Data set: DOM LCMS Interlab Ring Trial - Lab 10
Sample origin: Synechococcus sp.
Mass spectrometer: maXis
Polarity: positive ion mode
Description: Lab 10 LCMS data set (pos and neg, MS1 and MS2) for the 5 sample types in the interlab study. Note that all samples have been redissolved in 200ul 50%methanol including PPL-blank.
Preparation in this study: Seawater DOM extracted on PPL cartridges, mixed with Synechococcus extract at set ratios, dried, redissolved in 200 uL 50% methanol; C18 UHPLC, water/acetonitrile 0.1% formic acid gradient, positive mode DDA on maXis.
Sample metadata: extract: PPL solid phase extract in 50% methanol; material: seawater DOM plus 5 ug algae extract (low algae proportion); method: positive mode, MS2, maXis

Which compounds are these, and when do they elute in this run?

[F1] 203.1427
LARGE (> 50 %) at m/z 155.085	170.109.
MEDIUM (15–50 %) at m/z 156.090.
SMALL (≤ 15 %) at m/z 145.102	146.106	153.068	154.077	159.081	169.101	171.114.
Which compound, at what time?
Ion formula C14H19O+; adduct and structure open. Estimated probability 1.00. It comes off at 9.1 min.
Peak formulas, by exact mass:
170.109 C13H14+•
169.101 C13H13+
159.081 C11H11O+
155.085 C12H11+

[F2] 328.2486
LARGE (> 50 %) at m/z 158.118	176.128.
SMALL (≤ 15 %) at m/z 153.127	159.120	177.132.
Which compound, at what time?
Level 3: C18H33NO4 | [M+H]+ | CC(C)CC1NC(=O)CCCCCCCC(C)OC(=O)CC1O or isomer. It comes off at 6.5 min.
Peak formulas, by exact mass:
176.128 C8H18NO3+
158.118 C8H16NO2+

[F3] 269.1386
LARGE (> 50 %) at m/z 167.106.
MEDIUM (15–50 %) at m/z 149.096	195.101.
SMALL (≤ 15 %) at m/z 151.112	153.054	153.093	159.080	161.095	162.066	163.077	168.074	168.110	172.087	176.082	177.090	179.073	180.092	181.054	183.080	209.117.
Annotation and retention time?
C14H21O5+; most likely C14H20O5 as [M+H]+. No structure assigned. Estimated probability 0.94. It comes off at 7.8 min.
Peak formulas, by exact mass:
209.117 C12H17O3+
195.101 C11H15O3+
183.080 C13H11O+
177.090 C11H13O2+
167.106 C10H15O2+
161.095 C11H13O+
159.080 C11H11O+
153.054 C8H9O3+
151.112 C10H15O+
149.096 C10H13O+

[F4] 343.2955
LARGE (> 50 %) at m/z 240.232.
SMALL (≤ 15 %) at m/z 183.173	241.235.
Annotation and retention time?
Ion formula C19H39N2O3+; adduct and structure open. Estimated probability 1.00. It comes off at 7.4 min.
Peak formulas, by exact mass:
240.232 C15H30NO+
183.173 C12H23O+

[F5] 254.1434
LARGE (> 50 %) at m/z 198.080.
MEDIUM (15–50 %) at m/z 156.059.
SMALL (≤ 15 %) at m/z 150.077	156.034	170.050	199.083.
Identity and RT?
[M+H]+ of Irgarol (C11H19N5S); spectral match. CSc1nc(NC2CC2)nc(NC(C)(C)C)n1. It comes off at 6.7 min.
Peak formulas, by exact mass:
198.080 C7H12N5S+ (piece *Nc1nc(NC2CC2)nc(SC)n1)
170.050 C5H8N5S+
156.059 C6H10N3S+
150.077 C6H8N5+

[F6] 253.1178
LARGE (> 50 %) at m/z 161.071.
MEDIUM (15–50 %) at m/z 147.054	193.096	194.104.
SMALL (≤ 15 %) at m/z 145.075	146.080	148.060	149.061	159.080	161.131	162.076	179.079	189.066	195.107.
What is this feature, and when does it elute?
C12H17N2O4+; most likely C12H16N2O4 as [M+H]+. No structure assigned. Estimated probability 0.84. It comes off at 4.6 min.
Peak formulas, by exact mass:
194.104 C10H14N2O2+•
193.096 C10H13N2O2+
189.066 C10H9N2O2+
161.071 C9H9N2O+
147.054 C8H7N2O+
145.075 C9H9N2+
Chance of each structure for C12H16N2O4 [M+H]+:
COC(=O)Nc1cc(C)c(C)cc1NC(=O)OC (0.05)
COC(=O)Nc1cc(C)c(NC(=O)OC)cc1C (in silico) (0.05)
not listed (0.90)

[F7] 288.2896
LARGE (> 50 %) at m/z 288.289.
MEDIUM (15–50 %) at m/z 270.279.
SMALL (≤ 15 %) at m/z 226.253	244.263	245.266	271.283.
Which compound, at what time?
Ion formula C17H38NO2+; adduct and structure open. Estimated probability 1.00. It comes off at 8.0 min.
Peak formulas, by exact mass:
288.289 precursor
270.279 C17H36NO+
244.263 C15H34NO+
226.253 C15H32N+
Chance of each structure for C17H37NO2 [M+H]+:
1-[1-hydroxyethyl(tridecyl)amino]ethanol, CCCCCCCCCCCCCN(C(C)O)C(C)O (0.34)
not listed (0.66)

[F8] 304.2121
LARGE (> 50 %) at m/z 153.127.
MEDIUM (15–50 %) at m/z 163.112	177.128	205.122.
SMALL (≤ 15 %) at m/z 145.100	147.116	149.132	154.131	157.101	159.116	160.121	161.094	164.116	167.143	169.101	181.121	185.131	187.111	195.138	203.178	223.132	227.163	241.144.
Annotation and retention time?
C15H30NO5+; most likely C15H26O5 as [M+NH4]+. No structure assigned. Estimated probability 0.94. It comes off at 8.2 min.
Peak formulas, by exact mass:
241.144 C13H21O4+
227.163 C13H23O3+
223.132 C13H19O3+
205.122 C13H17O2+
195.138 C12H19O2+
187.111 C13H15O+
167.143 C11H19O+
163.112 C11H15O+
159.116 C12H15+
157.101 C12H13+
153.127 C10H17O+
149.132 C11H17+
145.100 C11H13+

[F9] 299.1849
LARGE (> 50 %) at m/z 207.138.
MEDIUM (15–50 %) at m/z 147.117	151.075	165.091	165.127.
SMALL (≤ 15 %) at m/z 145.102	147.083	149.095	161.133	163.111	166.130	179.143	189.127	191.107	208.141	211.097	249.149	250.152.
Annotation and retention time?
C16H27O5+; most likely C16H26O5 as [M+H]+. No structure assigned. Estimated probability 0.98. It comes off at 8.4 min.
Peak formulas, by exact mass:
211.097 C11H15O4+
207.138 C13H19O2+
189.127 C13H17O+
179.143 C12H19O+
165.127 C11H17O+
165.091 C10H13O2+
163.111 C11H15O+
161.133 C12H17+
151.075 C9H11O2+
149.095 C10H13O+
147.117 C11H15+
Chance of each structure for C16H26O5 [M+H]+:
Artemether, COC1OC2OC3(C)CCC4C(C)CCC(C1C)C24OO3 (0.30)
CCCCC(OC)C1(O)C(C)=C(C)C(=O)C1CC(=O)OC (0.04)
CCCCC1=CC2OC(C)(OC)C(C)(OC)OC2CC1=O (0.03)
not listed (0.63)

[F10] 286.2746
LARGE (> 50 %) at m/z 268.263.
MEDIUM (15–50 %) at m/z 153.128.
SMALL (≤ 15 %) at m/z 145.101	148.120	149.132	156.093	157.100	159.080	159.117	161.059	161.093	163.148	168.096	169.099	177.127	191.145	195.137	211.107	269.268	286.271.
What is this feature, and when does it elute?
Ion formula C17H36NO2+; adduct and structure open. Estimated probability 0.97. It comes off at 8.2 min.
Peak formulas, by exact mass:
286.271 precursor
268.263 C17H34NO+
153.128 C10H17O+
149.132 C11H17+

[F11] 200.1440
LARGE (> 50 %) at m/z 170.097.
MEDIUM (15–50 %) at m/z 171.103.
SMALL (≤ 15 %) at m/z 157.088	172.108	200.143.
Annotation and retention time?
C14H18N+; most likely C14H17N as [M+H]+. No structure assigned. Likely class: Quinolines and derivatives. Estimated probability 0.98. It comes off at 4.2 min.
Peak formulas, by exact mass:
200.143 precursor
171.103 C12H13N+•
170.097 C12H12N+
157.088 C11H11N+•

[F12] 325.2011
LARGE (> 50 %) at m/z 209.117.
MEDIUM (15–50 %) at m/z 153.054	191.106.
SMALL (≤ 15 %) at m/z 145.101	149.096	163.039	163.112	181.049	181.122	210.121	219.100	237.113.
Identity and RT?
C18H29O5+; most likely C18H28O5 as [M+H]+. No structure assigned. Estimated probability 0.97. It comes off at 9.1 min.
Peak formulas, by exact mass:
209.117 C12H17O3+
191.106 C12H15O2+
181.122 C11H17O2+
181.049 C9H9O4+
153.054 C8H9O3+
149.096 C10H13O+

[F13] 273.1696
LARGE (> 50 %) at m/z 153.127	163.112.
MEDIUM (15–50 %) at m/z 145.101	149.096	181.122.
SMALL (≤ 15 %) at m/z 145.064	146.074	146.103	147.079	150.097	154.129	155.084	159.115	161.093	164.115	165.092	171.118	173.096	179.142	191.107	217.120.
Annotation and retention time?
C14H25O5+; most likely C14H24O5 as [M+H]+. No structure assigned. Estimated probability 0.98. It comes off at 7.8 min.
Peak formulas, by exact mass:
181.122 C11H17O2+
179.142 C12H19O+
173.096 C12H13O+
163.112 C11H15O+
159.115 C12H15+
153.127 C10H17O+
149.096 C10H13O+
147.079 C10H11O+
145.101 C11H13+
145.064 C10H9O+

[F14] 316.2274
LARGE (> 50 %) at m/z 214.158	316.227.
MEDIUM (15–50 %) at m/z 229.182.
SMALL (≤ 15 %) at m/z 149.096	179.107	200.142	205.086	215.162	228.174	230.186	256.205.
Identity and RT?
Ion formula C20H30NO2+; adduct and structure open. Estimated probability 0.99. It comes off at 4.5 min.
Peak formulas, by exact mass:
316.227 precursor
256.205 C18H26N+
229.182 C16H23N+•
214.158 C15H20N+
200.142 C14H18N+

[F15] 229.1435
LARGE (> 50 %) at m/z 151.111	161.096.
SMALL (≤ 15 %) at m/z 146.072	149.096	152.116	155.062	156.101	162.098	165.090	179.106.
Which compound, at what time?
C12H21O4+; most likely C12H20O4 as [M+H]+. No structure assigned. Estimated probability 0.95. It comes off at 6.6 min.
Peak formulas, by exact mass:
179.106 C11H15O2+
165.090 C10H13O2+
161.096 C11H13O+
151.111 C10H15O+
149.096 C10H13O+

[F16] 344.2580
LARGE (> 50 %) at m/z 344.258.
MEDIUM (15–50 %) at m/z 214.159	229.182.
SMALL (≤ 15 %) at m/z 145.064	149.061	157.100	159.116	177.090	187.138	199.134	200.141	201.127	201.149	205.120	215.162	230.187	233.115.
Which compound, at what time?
Ion formula C22H34NO2+; adduct and structure open. Estimated probability 0.96. It comes off at 6.1 min.
Peak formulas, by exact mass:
344.258 precursor
229.182 C16H23N+•
214.159 C15H20N+
177.090 C11H13O2+
159.116 C12H15+
157.100 C12H13+

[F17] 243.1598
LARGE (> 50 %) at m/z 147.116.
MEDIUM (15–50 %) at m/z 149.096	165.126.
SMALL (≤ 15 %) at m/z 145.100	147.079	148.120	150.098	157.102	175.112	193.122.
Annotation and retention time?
C13H23O4+; most likely C13H22O4 as [M+H]+. No structure assigned. Estimated probability 0.94. It comes off at 7.1 min.
Peak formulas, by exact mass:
193.122 C12H17O2+
165.126 C11H17O+
149.096 C10H13O+
147.116 C11H15+
